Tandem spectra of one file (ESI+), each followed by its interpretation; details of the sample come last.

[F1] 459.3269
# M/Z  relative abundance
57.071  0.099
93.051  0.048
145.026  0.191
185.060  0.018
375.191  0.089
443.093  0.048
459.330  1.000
C23H48NaO7+; most likely C23H48O7 as [M+Na]+. No structure assigned. Likely class: Organooxygen compounds. Another ion of the same compound would help confirm this. Confidence 0.90. Elutes at 150 s.
Peak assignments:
- 57.071: C4H9+
- 459.330: precursor

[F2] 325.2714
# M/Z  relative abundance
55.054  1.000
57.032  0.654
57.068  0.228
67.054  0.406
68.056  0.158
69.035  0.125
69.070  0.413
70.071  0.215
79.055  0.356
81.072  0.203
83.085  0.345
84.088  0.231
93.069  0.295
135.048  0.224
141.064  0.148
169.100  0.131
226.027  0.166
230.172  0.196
Ion formula C20H37O3+; adduct and structure open. May be an in-source fragment. Confidence 0.99. Elutes at 133 s.
Peak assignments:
- 55.054: C4H7+
- 57.032: C3H5O+
- 57.068: C4H9+
- 67.054: C5H7+
- 69.070: C5H9+
- 79.055: C6H7+
- 83.085: C6H11+
- 93.069: C7H9+

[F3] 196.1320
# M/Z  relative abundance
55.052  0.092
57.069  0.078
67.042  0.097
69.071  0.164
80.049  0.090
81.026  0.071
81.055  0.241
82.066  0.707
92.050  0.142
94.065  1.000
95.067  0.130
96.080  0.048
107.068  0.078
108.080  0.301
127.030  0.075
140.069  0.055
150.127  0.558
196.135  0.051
Ion formula C11H18NO2+; adduct and structure open. Confidence 0.99. Elutes at 111 s.
Peak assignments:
- 57.069: C4H9+
- 69.071: C5H9+
- 80.049: C5H6N+
- 82.066: C5H8N+
- 92.050: C6H6N+
- 94.065: C6H8N+
- 96.080: C6H10N+
- 108.080: C7H10N+ loss of C4H8O2
- 140.069: C7H10NO2+ loss of C4H8
- 150.127: C10H16N+ loss of CH2O2

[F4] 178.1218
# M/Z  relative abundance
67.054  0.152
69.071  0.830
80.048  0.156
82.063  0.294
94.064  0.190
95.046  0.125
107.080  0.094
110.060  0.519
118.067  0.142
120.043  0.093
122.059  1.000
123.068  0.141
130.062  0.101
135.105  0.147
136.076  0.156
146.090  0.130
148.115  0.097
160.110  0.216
C11H16NO+; most likely C11H15NO as [M+H]+. No structure assigned. Confidence 0.94. Elutes at 112 s.
Peak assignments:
- 67.054: C5H7+
- 69.071: C5H9+
- 80.048: C5H6N+ loss of C6H10O
- 94.064: C6H8N+ loss of C5H8O
- 110.060: C6H8NO+ loss of C5H8
- 120.043: C7H6NO+ loss of C4H10
- 122.059: C7H8NO+ loss of C4H8
- 136.076: C8H10NO+ loss of C3H6
- 160.110: C11H14N+ loss of H2O

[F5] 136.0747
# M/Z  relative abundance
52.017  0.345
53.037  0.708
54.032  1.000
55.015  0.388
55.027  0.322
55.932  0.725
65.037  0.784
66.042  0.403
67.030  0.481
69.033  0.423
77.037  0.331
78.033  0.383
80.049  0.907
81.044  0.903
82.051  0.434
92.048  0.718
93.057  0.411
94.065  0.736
Ion formula C8H10NO+; adduct and structure open. Confidence 0.98. Elutes at 43 s.
Peak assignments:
- 52.017: C3H2N+ loss of C5H8O
- 53.037: C4H5+ loss of C4H5NO
- 54.032: C3H4N+ loss of C5H6O
- 65.037: C5H5+ loss of C3H5NO
- 69.033: C4H5O+ loss of C4H5N
- 77.037: C6H5+ loss of C2H5NO
- 78.033: C5H4N+ loss of C3H6O
- 80.049: C5H6N+ loss of C3H4O
- 92.048: C6H6N+ loss of C2H4O
- 94.065: C6H8N+ loss of C2H2O

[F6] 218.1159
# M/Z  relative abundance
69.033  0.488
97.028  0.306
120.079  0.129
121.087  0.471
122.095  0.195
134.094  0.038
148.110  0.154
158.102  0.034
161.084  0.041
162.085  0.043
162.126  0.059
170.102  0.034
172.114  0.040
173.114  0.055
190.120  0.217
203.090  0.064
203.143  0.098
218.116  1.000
C13H16NO2+; most likely C13H15NO2 as [M+H]+. No structure assigned. Confidence 0.80. Elutes at 116 s.
Peak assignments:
- 69.033: C4H5O+
- 97.028: C5H5O2+
- 120.079: C8H10N+ loss of C5H6O2
- 122.095: C8H12N+ loss of C5H4O2
- 148.110: C10H14N+ loss of C3H2O2
- 162.126: C11H16N+ loss of C2O2
- 190.120: C12H16NO+ loss of CO
- 218.116: precursor

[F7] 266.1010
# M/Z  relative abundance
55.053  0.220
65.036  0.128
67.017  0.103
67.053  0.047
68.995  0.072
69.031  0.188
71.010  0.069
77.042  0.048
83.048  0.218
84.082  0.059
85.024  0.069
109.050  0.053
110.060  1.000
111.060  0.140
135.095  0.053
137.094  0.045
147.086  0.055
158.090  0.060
Ion formula C13H16NO5+; adduct and structure open. Confidence 0.92. Elutes at 23 s.
Peak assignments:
- 55.053: C4H7+
- 67.017: C4H3O+
- 67.053: C5H7+
- 68.995: C3HO2+
- 83.048: C5H7O+
- 109.050: C3H9O4+
- 110.060: C6H8NO+

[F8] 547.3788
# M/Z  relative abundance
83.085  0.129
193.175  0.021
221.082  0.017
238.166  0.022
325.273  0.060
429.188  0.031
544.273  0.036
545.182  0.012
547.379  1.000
C27H56NaO9+; most likely C27H56O9 as [M+Na]+. No structure assigned. Likely class: Organooxygen compounds. Another ion of the same compound would help confirm this. Confidence 0.91. Elutes at 149 s.
Peak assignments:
- 83.085: C6H11+
- 325.273: C18H38NaO3+
- 547.379: precursor

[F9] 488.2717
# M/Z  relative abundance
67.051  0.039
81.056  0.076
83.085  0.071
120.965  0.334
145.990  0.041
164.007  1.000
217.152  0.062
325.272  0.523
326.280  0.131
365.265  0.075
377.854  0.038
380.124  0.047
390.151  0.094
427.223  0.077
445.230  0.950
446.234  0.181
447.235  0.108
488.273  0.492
C22H44NNaO7P+; most likely C22H44NO7P as [M+Na]+. No structure assigned. Likely class: Glycerophospholipids. Confidence 0.92. Elutes at 131 s.
Peak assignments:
- 83.085: C6H11+
- 164.007: C2H8NNaO4P+
- 365.265: C20H38NaO4+
- 427.223: C20H37NaO6P+ loss of C2H7NO
- 445.230: C20H39NaO7P+ loss of C2H5N
- 488.273: precursor

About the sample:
Organism or sample type: Antarctic bacteria
MS platform: Agilent QTOF
Run details: medium: M2; treatment: sodium nitroprusside (SNP)
Study: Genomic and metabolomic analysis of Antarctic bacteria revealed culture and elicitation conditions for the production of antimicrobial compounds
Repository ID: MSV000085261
